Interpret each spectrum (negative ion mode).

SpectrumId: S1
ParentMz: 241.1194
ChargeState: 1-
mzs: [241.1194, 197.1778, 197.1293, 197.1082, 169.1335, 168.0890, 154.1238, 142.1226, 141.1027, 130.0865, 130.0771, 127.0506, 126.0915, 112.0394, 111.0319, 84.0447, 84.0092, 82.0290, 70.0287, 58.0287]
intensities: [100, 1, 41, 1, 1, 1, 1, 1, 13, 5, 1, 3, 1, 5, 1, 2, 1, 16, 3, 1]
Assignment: Ion C11H17N2O4-, likely [M-H]- of C11H18N2O4; structure open. Class: Carboxylic acids and derivatives. Retention 1.7 min. Collision energy 57.
Candidates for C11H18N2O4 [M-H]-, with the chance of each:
Pyroglutamylleucine, CC(C)CC(NC(=O)C1CCC(=O)N1)C(=O)O (0.41)
PyroglutamylIsoleucine, CCC(C)C(NC(=O)C1CCC(=O)N1)C(=O)O (0.28)
2-[(5-oxopyrrolidine-2-carbonyl)amino]hexanoic acid, CCCCC(NC(=O)C1CCC(=O)N1)C(=O)O (0.05)
other (0.26)
Peaks:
70.0287 C3H4NO- loss of C8H13NO3
82.0290 C4H4NO- loss of C7H13NO3
84.0447 C4H6NO- loss of C7H11NO3
112.0394 C5H6NO2- loss of C6H11NO2
127.0506 C5H7N2O2- loss of C6H10O2
130.0865 C6H12NO2- loss of C5H5NO2
141.1027 C7H13N2O- loss of C4H4O3
197.1293 C10H17N2O2- loss of CO2
241.1194 precursor

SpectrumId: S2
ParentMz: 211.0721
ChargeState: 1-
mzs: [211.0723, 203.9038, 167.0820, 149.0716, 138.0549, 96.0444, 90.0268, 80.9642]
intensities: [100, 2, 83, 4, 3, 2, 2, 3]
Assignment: Ion C9H11N2O4-, likely [M-H]- of C9H12N2O4; structure open. Retention 1.7 min. Collision energy 57.
Peaks:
138.0549 C7H8NO2- loss of C2H3NO2
149.0716 C8H9N2O- loss of CH2O3
167.0820 C8H11N2O2- loss of CO2
211.0723 precursor

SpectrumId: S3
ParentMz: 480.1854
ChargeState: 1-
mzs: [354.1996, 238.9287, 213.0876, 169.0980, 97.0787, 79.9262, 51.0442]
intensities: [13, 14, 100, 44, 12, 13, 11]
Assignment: Unassigned. Retention 1.7 min. Collision energy 57.

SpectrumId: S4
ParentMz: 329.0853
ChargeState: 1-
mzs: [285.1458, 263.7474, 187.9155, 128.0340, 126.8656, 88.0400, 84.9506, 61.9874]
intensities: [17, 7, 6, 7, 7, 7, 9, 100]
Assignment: Not annotated. Retention 1.7 min. Collision energy 57.

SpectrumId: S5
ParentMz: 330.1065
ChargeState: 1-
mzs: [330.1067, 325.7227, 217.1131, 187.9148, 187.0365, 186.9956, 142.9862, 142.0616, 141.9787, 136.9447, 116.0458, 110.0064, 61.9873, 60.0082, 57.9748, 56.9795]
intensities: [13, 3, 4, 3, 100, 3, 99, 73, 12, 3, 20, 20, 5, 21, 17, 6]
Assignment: Level 2: nizatidine | C12H21N5O2S2 | [M-H]- | CNC(=C[N+](=O)[O-])NCCSCc1csc(CN(C)C)n1 Ambiguous: CN=C(C[N+](=O)[O-])NCCSCc1csc(CN(C)C)n1 fits too. Compound class: Organoheterocyclic compounds / Azoles. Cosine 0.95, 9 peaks. Retention 1.7 min. Collision energy 57.
Peaks:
56.9795 C2HS-
57.9748 CNS-
60.0082 CH2NO2-
110.0064 C5H4NS-
116.0458 C3H6N3O2-
141.9787 C5H4NS2- loss of C7H16N4O2
142.0616 C5H8N3O2- loss of C7H12N2S2
187.0365 C7H11N2S2- loss of C5H9N3O2
330.1067 precursor

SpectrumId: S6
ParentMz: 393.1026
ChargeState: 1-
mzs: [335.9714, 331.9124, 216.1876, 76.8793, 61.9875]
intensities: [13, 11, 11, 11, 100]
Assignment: No confident match or formula. Retention 1.8 min. Collision energy 57.

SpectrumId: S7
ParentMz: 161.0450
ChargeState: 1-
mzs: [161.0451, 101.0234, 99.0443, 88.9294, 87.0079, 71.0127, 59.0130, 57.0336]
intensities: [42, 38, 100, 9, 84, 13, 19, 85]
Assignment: Composition C6H9O5-; not identified further. Retention 1.8 min. Collision energy 57.
Peaks:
57.0336 C3H5O- loss of C3H4O4
59.0130 C2H3O2- loss of C4H6O3
71.0127 C3H3O2- loss of C3H6O3
87.0079 C3H3O3- loss of C3H6O2
99.0443 C5H7O2- loss of CH2O3
101.0234 C4H5O3- loss of C2H4O2
161.0451 precursor

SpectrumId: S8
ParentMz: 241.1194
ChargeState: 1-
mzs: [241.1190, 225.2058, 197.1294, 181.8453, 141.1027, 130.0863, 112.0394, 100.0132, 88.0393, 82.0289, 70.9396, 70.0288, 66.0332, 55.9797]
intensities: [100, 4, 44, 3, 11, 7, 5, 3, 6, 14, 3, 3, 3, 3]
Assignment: Ion C11H17N2O4-, likely [M-H]- of C11H18N2O4; structure open. Class: Carboxylic acids and derivatives. Retention 1.8 min. Collision energy 57.
Candidates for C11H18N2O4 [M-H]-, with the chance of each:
Pyroglutamylleucine, CC(C)CC(NC(=O)C1CCC(=O)N1)C(=O)O (0.41)
PyroglutamylIsoleucine, CCC(C)C(NC(=O)C1CCC(=O)N1)C(=O)O (0.28)
2-[(5-oxopyrrolidine-2-carbonyl)amino]hexanoic acid, CCCCC(NC(=O)C1CCC(=O)N1)C(=O)O (0.05)
other (0.26)
Peaks:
66.0332 C4H4N- loss of C7H13NO4
70.0288 C3H4NO- loss of C8H13NO3
82.0289 C4H4NO- loss of C7H13NO3
88.0393 C3H6NO2- loss of C8H11NO2
112.0394 C5H6NO2- loss of C6H11NO2
130.0863 C6H12NO2- loss of C5H5NO2
141.1027 C7H13N2O- loss of C4H4O3
197.1294 C10H17N2O2- loss of CO2
241.1190 precursor

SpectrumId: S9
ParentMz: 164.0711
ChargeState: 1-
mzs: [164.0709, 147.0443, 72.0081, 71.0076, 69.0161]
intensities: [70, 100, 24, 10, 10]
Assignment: Ion C9H10NO2-, likely [M-H]- of C9H11NO2; structure open. Retention 1.8 min. Collision energy 57.
Candidates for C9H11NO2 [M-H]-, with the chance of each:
Phenylalanine, NC(Cc1ccccc1)C(=O)O (0.41)
other (0.59)
Peaks:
72.0081 C2H2NO2- loss of C7H8
147.0443 C9H7O2- loss of NH3
164.0709 precursor

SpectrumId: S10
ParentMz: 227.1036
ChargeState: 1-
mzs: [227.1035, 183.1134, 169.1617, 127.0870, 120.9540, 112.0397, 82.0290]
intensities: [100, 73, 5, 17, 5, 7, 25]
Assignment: Composition C10H15N2O4-; not identified further. Class: Carboxylic acids and derivatives. Retention 1.8 min. Collision energy 57.
Peaks:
82.0290 C4H4NO- loss of C6H11NO3
112.0397 C5H6NO2- loss of C5H9NO2
127.0870 C6H11N2O- loss of C4H4O3
183.1134 C9H15N2O2- loss of CO2
227.1035 precursor

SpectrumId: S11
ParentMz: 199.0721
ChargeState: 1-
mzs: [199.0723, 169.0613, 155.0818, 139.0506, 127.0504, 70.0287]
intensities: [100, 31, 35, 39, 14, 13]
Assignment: Composition C8H11N2O4-; not identified further. Retention 1.8 min. Collision energy 57.
Peaks:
70.0287 C3H4NO- loss of C5H7NO3
127.0504 C5H7N2O2- loss of C3H4O2
139.0506 C6H7N2O2- loss of C2H4O2
155.0818 C7H11N2O2- loss of CO2
169.0613 C7H9N2O3- loss of CH2O
199.0723 precursor

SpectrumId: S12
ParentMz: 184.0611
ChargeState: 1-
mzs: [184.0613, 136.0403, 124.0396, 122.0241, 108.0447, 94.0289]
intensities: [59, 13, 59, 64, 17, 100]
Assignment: Composition C8H10NO4-; not identified further. Retention 1.8 min. Collision energy 57.
Peaks:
94.0289 C5H4NO- loss of C3H6O3
108.0447 C6H6NO- loss of C2H4O3
122.0241 C6H4NO2- loss of C2H6O2
124.0396 C6H6NO2- loss of C2H4O2
136.0403 C7H6NO2- loss of CH4O2
184.0613 precursor

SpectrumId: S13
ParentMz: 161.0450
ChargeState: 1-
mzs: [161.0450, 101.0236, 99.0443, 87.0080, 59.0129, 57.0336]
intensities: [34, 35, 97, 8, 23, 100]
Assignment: Composition C6H9O5-; not identified further. Class: Fatty Acyls. Retention 1.9 min. Collision energy 57.
Peaks:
57.0336 C3H5O- loss of C3H4O4
59.0129 C2H3O2- loss of C4H6O3
87.0080 C3H3O3- loss of C3H6O2
99.0443 C5H7O2- loss of CH2O3
101.0236 C4H5O3- loss of C2H4O2
161.0450 precursor

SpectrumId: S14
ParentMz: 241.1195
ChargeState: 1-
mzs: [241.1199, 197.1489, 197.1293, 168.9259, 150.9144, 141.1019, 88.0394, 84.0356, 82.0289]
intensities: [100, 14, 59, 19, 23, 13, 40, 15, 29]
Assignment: Ion C11H17N2O4-, likely [M-H]- of C11H18N2O4; structure open. Class: Carboxylic acids and derivatives. Retention 1.9 min. Collision energy 57.
Candidates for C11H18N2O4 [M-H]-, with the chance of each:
Pyroglutamylleucine, CC(C)CC(NC(=O)C1CCC(=O)N1)C(=O)O (0.28)
PyroglutamylIsoleucine, CCC(C)C(NC(=O)C1CCC(=O)N1)C(=O)O (0.10)
other (0.62)
Peaks:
82.0289 C4H4NO- loss of C7H13NO3
88.0394 C3H6NO2- loss of C8H11NO2
141.1019 C7H13N2O- loss of C4H4O3
197.1293 C10H17N2O2- loss of CO2
241.1199 precursor

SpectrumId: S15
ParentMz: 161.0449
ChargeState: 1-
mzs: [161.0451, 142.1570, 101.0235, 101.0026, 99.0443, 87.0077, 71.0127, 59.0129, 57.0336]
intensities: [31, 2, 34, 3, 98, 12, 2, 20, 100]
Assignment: Composition C6H9O5-; not identified further. Class: Fatty Acyls. Retention 1.9 min. Collision energy 57.
Peaks:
57.0336 C3H5O- loss of C3H4O4
59.0129 C2H3O2- loss of C4H6O3
87.0077 C3H3O3- loss of C3H6O2
99.0443 C5H7O2- loss of CH2O3
101.0235 C4H5O3- loss of C2H4O2
161.0451 precursor

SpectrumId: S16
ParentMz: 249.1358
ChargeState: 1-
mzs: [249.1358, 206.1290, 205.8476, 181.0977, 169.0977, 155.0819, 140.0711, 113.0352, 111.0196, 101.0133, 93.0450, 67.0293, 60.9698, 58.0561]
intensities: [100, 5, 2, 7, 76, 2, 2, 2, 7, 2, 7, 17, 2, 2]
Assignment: Composition C12H17N4O2-; not identified further. Class: Carboxylic acids and derivatives. Retention 1.9 min. Collision energy 57.
Peaks:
67.0293 C3H3N2- loss of C9H14N2O2
93.0450 C5H5N2- loss of C7H12N2O2
111.0196 C4H3N2O2- loss of C8H14N2
169.0977 C8H13N2O2- loss of C4H4N2
181.0977 C9H13N2O2- loss of C3H4N2
206.1290 C11H16N3O- loss of HNCO
249.1358 precursor

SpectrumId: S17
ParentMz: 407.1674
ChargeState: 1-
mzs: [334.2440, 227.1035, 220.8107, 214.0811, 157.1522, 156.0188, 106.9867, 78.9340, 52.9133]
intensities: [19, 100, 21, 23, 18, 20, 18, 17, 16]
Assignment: Unknown. Retention 1.9 min. Collision energy 57.

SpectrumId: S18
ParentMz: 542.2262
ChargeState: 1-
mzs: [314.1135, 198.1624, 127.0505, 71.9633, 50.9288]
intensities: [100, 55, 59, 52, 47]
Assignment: Unassigned. Retention 1.9 min. Collision energy 57.

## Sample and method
Acquired on: Thermo Q Exactive HF hybrid Orbitrap
Dose: 20 µM
Treatment: Nizatidine
Material: bacterial growth medium
Run type: medium control
Medium: Brain Heart Infusion
Study: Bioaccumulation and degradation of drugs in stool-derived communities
